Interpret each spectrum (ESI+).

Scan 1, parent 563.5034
563.5042 100 C36H67O4+ (precursor)
265.2527 7 C18H33O+
251.2374 7 C17H31O+
247.2426 3 C18H31+
239.2374 5 C16H31O+
237.2214 2 C16H29O+
233.2267 4 C17H29+
225.2218 6 C15H29O+
221.2263 1
165.1637 2 C12H21+
163.1485 3 C12H19+
153.1277 2 C10H17O+
151.1483 5 C11H19+
149.1327 8 C11H17+
139.1119 2 C9H15O+
137.1327 7 C10H17+
135.1170 16 C10H15+
125.1325 3 C9H17+
123.1169 13 C9H15+
121.1013 15 C9H13+
111.1168 8 C8H15+
111.0804 2 C7H11O+
109.1012 23 C8H13+
107.0855 4 C8H11+
99.0803 1
97.1010 15 C7H13+
95.0854 33 C7H11+
93.0697 4 C7H9+
The ion is C36H67O4+. Likely class: Glycerolipids. Confidence 0.99. Retention 28.0 min.

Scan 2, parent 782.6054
641.5877 29 C43H77O3+
391.3129 3
390.3095 4
389.3058 2
358.3109 12 C24H40NO+
262.2534 4 C18H32N+
185.0772 4
184.0736 100 C5H15NO4P+
146.9819 3
124.9999 4
121.1012 2
95.0853 3
The ion is C45H85NO7P+. Likely class: Glycerophospholipids. Confidence 0.96. Retention 23.0 min.

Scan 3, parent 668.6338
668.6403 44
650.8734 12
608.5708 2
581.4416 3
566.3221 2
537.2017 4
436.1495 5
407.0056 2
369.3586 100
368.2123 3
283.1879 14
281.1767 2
The ion is C45H82NO2+. Confidence 1.00. Retention 29.3 min.

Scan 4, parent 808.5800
186.0260 2
185.0558 11
184.0724 100 C9H12O4+•
[M+H]+ of PC 38:5, C46H82NO8P (rule-based lipid annotation). Sum composition; the individual chains are not resolved. Retention 18.5 min.

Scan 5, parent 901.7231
901.7260 100 C57H98NaO6+ (precursor)
647.5001 1 C41H68NaO4+
645.4805 1
644.4734 1
624.5051 2
623.5020 8
622.4900 7
621.4862 22
620.4733 3
619.4709 8
602.5228 2
601.5197 6
600.5078 4
599.5045 15 C39H67O4+
598.4926 2
597.4883 6
595.4712 1
573.4846 1 C35H66NaO4+
572.4753 1
550.4908 1
303.2300 1 C18H32NaO2+
301.2141 1 C18H30NaO2+
263.2374 2 C18H31O+
135.1171 1 C10H15+
123.1169 1
121.1013 1 C9H13+
109.1012 1 C8H13+
95.0853 2 C7H11+
Ion C57H98NaO6+, likely [M+Na]+ of C57H98O6; structure open. Likely class: Glycerolipids. Confidence 0.98. Retention 26.9 min.

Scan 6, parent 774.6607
551.5042 100 C35H67O4+
501.3945 69 C32H53O4+
313.2740 3
239.2374 13 C16H31O+
221.2267 2
161.1327 91 C12H17+
137.1327 2
123.1169 4 C9H15+
119.0856 4 C9H11+
109.1012 7 C8H13+
105.0698 2
97.1009 3
95.0854 8 C7H11+
Ion C48H88NO6+, likely [M+NH4]+ of C48H84O6; structure open. Likely class: Glycerolipids. Confidence 1.00. Retention 26.1 min.
Chance of each structure for C48H84O6 [M+NH4]+: CCCCCCCCCCCCCCCC(=O)OCC(COC(=O)CCCCCCCCCCCCCCC)OC(=O)C(C)c1ccc(CC(C)C)cc1 0.30; CCCCCCCCCCCCCCCC(=O)OCC(COC(=O)C(C)c1ccc(CC(C)C)cc1)OC(=O)CCCCCCCCCCCCCCC (in silico) 0.03; other 0.67

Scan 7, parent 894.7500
649.5201 9 C43H69O4+
623.5044 20 C41H67O4+
621.4882 26 C41H65O4+
597.4884 5 C39H65O4+
595.4728 7 C39H63O4+
575.5040 13 C37H67O4+
573.4880 9 C37H65O4+
549.4880 100 C35H65O4+
547.4740 7 C35H63O4+
317.2091 5
313.2745 8 C19H37O3+
311.2568 5 C19H35O3+
311.2365 5 C22H31O+
239.2373 6 C16H31O+
237.2218 7 C16H29O+
201.1640 5 C15H21+
149.1326 4
135.1170 6 C10H15+
133.1014 5 C10H13+
131.0857 6 C10H11+
123.1169 5 C9H15+
121.1012 7 C9H13+
119.0856 5 C9H11+
109.1012 8 C8H13+
97.1010 4 C7H13+
95.0854 11 C7H11+
93.0697 4 C7H9+
91.0540 5 C7H7+
[M+NH4]+ of TG 54:7, C57H96O6 (rule-based lipid annotation). Retention 26.9 min.

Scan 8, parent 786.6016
727.5497 3
726.5428 7 C41H77NO7P+
662.6256 9
661.6229 9
184.0746 100
Fragments are those of a phosphatidylcholine. Mass fits PC 36:2, C44H84NO8P, as [M+H]+. Only the total of carbons and double bonds is known. Retention 21.8 min.

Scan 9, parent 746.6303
523.4727 100 C33H63O4+
501.3945 31 C32H53O4+
473.3628 39 C30H49O4+
239.2376 6 C16H31O+
211.2060 7 C14H27O+
161.1327 73 C12H17+
123.1170 4
119.0856 3
109.1012 4 C8H13+
97.1011 2
95.0854 6 C7H11+
Ion C46H84NO6+, likely [M+NH4]+ of C46H80O6; structure open. Likely class: Glycerolipids. Confidence 0.95. Retention 25.4 min.
Chance of each structure for C46H80O6 [M+NH4]+: CCCCCCCCCCCCCCCC(=O)OCC(COC(=O)CCCCCCCCCCCCC)OC(=O)C(C)c1ccc(CC(C)C)cc1 (in silico) 0.15; CCCCCCCCCCCCCCCC(=O)OCC(COC(=O)C(C)c1ccc(CC(C)C)cc1)OC(=O)CCCCCCCCCCCCC (in silico) 0.04; other 0.81

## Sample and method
Organism or sample type: Homo sapiens
Mass spectrometer: LTQ Velos ETD
Clinical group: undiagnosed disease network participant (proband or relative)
Method: LC-MS/MS lipidomics positive mode
Material: blood plasma
Data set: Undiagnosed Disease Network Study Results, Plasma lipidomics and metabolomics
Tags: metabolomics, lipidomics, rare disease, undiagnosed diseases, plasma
